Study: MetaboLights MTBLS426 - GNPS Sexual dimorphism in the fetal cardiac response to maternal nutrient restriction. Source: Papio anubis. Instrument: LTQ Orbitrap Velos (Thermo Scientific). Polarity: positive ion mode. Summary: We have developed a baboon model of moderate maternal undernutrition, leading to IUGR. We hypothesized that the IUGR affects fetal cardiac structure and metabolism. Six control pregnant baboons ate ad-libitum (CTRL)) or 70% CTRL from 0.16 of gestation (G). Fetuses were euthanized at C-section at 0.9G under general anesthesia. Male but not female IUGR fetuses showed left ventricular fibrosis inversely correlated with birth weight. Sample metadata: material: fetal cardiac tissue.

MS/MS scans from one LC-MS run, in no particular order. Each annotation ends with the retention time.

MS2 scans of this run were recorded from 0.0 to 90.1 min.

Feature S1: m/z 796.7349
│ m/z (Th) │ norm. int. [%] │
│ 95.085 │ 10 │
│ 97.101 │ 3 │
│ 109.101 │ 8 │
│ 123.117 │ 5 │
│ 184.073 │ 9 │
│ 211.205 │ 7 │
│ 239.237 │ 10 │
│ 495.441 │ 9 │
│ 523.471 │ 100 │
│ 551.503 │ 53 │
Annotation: [M+NH4]+ of TG 46:0, C49H94O6 (rule-based lipid annotation). Elutes at 70.43 min.
Peak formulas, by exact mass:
  551.503: C35H67O4+
  523.471: C33H63O4+
  495.441: C31H59O4+
  239.237: C16H31O+
  211.205: C14H27O+
  123.117: C9H15+
  109.101: C8H13+
  95.085: C7H11+

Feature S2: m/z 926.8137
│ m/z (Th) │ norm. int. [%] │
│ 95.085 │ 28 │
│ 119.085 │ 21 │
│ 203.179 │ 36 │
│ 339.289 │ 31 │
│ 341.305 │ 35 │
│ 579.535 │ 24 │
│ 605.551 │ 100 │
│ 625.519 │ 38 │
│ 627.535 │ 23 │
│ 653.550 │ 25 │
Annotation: triacylglycerol; TG 56:5; C59H104O6; [M+NH4]+. Elutes at 71.15 min.
Peak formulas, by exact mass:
  653.550: C43H73O4+
  627.535: C41H71O4+
  625.519: C41H69O4+
  605.551: C39H73O4+
  579.535: C37H71O4+
  341.305: C21H41O3+
  339.289: C21H39O3+
  203.179: C15H23+
  119.085: C9H11+
  95.085: C7H11+

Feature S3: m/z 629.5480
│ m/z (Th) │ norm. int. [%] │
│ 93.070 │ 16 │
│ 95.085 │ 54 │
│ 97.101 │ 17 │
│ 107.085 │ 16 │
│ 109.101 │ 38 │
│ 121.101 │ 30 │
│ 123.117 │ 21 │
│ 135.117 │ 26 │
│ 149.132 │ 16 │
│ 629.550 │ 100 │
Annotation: Tentative composition C41H73O4+. Elutes at 71.45 min.
Peak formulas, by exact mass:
  629.550: C41H73O4+ precursor
  149.132: C11H17+
  135.117: C10H15+
  123.117: C9H15+
  121.101: C9H13+
  109.101: C8H13+
  107.085: C8H11+
  97.101: C7H13+
  95.085: C7H11+
  93.070: C7H9+

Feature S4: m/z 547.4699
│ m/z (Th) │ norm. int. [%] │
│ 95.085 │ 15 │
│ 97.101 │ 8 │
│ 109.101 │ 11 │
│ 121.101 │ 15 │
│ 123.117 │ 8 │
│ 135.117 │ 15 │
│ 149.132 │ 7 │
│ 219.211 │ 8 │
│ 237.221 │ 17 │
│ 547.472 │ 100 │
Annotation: Ion formula C35H63O4+; adduct and structure open. Class: Glycerolipids. Confidence 0.97. Elutes at 69.64 min.
Peak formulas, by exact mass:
  547.472: C35H63O4+ precursor
  237.221: C16H29O+
  219.211: C16H27+
  149.132: C11H17+
  135.117: C10H15+
  123.117: C9H15+
  121.101: C9H13+
  109.101: C8H13+
  97.101: C7H13+
  95.085: C7H11+

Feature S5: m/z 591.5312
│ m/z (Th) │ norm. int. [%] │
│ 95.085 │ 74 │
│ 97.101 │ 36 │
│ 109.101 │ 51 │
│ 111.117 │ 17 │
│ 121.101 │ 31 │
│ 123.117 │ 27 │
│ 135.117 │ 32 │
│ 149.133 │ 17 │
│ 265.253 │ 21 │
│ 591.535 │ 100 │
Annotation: Ion C38H71O4+, likely [M+H-H2O]+ of C38H72O5; structure open. Class: Glycerolipids. Confidence 0.95. Elutes at 71.56 min.
Peak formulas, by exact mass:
  591.535: C38H71O4+ precursor
  265.253: C18H33O+
  149.133: C11H17+
  135.117: C10H15+
  123.117: C9H15+
  121.101: C9H13+
  111.117: C8H15+
  109.101: C8H13+
  97.101: C7H13+
  95.085: C7H11+

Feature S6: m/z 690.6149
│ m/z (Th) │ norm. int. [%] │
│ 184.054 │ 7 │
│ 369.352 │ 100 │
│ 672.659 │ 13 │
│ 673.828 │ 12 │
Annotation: CE 20:4, C47H76O2, [M+NH4]+; cholesteryl ester by its class-specific fragments. The chain is known only by its carbons and double bonds. Elutes at 71.99 min.
Peak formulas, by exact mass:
  369.352: C27H45+

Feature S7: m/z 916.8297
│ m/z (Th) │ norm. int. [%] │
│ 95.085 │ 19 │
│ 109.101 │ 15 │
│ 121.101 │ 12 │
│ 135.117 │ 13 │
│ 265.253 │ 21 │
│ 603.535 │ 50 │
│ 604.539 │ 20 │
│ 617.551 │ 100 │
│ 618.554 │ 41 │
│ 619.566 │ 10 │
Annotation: triacylglycerol; TG 55:3; C58H106O6; [M+NH4]+. Only the total of carbons and double bonds is known. Elutes at 71.60 min.
Peak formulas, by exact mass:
  619.566: C40H75O4+
  617.551: C40H73O4+
  603.535: C39H71O4+
  265.253: C18H33O+
  135.117: C10H15+
  121.101: C9H13+
  109.101: C8H13+
  95.085: C7H11+

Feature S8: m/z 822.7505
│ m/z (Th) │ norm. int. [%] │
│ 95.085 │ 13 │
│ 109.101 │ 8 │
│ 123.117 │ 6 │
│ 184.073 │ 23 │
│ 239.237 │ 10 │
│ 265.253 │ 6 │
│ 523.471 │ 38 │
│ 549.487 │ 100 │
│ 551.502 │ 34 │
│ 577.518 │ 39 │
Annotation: Lipid: TG 48:1 (C51H96O6, [M+NH4]+). Elutes at 70.90 min.
Peak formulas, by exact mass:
  577.518: C37H69O4+
  551.502: C35H67O4+
  549.487: C35H65O4+
  523.471: C33H63O4+
  265.253: C18H33O+
  239.237: C16H31O+
  123.117: C9H15+
  109.101: C8H13+
  95.085: C7H11+

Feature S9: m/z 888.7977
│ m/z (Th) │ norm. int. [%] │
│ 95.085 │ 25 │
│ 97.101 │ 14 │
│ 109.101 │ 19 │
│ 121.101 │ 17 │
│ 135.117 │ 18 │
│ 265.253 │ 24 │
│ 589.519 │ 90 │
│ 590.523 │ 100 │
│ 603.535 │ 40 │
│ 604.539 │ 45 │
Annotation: Level 3: TG 53:3 | C56H102O6 | [M+NH4]+. Elutes at 70.85 min.
Peak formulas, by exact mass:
  603.535: C39H71O4+
  589.519: C38H69O4+
  265.253: C18H33O+
  135.117: C10H15+
  121.101: C9H13+
  109.101: C8H13+
  97.101: C7H13+
  95.085: C7H11+

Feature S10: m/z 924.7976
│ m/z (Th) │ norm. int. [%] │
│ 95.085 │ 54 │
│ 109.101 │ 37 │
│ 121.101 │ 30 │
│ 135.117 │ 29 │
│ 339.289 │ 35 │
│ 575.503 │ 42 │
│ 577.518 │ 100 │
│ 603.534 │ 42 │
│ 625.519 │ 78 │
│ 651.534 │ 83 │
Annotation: Level 3: TG 56:6 | C59H102O6 | [M+NH4]+. Elutes at 70.37 min.
Peak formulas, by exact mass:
  651.534: C43H71O4+
  625.519: C41H69O4+
  603.534: C39H71O4+
  577.518: C37H69O4+
  575.503: C37H67O4+
  339.289: C21H39O3+
  135.117: C10H15+
  121.101: C9H13+
  109.101: C8H13+
  95.085: C7H11+

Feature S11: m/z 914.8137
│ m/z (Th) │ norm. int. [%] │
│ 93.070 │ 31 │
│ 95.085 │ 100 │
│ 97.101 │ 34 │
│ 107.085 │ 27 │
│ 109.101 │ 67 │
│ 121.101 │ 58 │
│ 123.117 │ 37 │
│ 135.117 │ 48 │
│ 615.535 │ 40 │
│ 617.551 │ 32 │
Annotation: Lipid: TG 55:4 (C58H104O6, [M+NH4]+). Elutes at 71.05 min.
Peak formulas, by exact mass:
  617.551: C40H73O4+
  615.535: C40H71O4+
  135.117: C10H15+
  123.117: C9H15+
  121.101: C9H13+
  109.101: C8H13+
  107.085: C8H11+
  97.101: C7H13+
  95.085: C7H11+
  93.070: C7H9+

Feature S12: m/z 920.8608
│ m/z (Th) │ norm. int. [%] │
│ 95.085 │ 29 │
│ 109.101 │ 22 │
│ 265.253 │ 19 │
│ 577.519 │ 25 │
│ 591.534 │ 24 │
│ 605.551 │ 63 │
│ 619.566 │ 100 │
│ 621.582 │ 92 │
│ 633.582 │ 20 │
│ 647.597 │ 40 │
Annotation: triacylglycerol; TG 55:1; C58H110O6; [M+NH4]+. Sum composition; the individual chains are not resolved. Elutes at 72.90 min.
Peak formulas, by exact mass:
  647.597: C42H79O4+
  633.582: C41H77O4+
  621.582: C40H77O4+
  619.566: C40H75O4+
  605.551: C39H73O4+
  591.534: C38H71O4+
  577.519: C37H69O4+
  265.253: C18H33O+
  109.101: C8H13+
  95.085: C7H11+

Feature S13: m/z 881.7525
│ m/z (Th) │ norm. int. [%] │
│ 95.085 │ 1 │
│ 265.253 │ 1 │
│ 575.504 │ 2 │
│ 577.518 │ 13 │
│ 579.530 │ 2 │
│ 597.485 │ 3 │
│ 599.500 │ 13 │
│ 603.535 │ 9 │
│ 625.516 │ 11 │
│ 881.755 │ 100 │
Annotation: Ion C55H102NaO6+, likely [M+Na]+ of C55H102O6; structure open. Class: Glycerolipids. Confidence 0.93. Elutes at 71.29 min.
Peak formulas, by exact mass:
  881.755: C55H102NaO6+ precursor
  625.516: C39H70NaO4+
  597.485: C37H66NaO4+
  579.530: C35H72NaO4+
  575.504: C37H67O4+
  265.253: C18H33O+
  95.085: C7H11+

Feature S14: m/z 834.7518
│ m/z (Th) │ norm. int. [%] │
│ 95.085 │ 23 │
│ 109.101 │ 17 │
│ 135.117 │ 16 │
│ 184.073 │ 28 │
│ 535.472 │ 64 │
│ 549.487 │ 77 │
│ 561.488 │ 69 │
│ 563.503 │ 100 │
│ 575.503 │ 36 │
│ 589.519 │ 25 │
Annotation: Lipid: TG 49:2 (C52H96O6, [M+NH4]+). Elutes at 69.94 min.
Peak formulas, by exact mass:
  589.519: C38H69O4+
  575.503: C37H67O4+
  563.503: C36H67O4+
  561.488: C36H65O4+
  549.487: C35H65O4+
  535.472: C34H63O4+
  135.117: C10H15+
  109.101: C8H13+
  95.085: C7H11+

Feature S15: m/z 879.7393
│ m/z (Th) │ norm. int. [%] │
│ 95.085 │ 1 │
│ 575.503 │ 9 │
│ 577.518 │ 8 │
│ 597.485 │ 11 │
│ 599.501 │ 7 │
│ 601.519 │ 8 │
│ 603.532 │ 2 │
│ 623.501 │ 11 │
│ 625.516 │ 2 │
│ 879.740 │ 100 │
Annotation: Ion C55H100NaO6+, likely [M+Na]+ of C55H100O6; structure open. Class: Glycerolipids. Confidence 0.97. Elutes at 70.58 min.
Peak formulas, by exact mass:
  879.740: C55H100NaO6+ precursor
  623.501: C39H68NaO4+
  601.519: C39H69O4+
  95.085: C7H11+

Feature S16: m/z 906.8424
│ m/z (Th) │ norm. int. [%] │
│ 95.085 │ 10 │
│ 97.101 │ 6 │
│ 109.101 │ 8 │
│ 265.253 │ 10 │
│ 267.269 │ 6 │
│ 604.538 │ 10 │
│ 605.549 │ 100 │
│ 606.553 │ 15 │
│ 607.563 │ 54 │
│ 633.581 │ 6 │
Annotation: Level 3: TG 54:1 | C57H108O6 | [M+NH4]+. Elutes at 73.45 min.
Peak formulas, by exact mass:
  633.581: C41H77O4+
  607.563: C39H75O4+
  605.549: C39H73O4+
  267.269: C18H35O+
  265.253: C18H33O+
  109.101: C8H13+
  97.101: C7H13+
  95.085: C7H11+
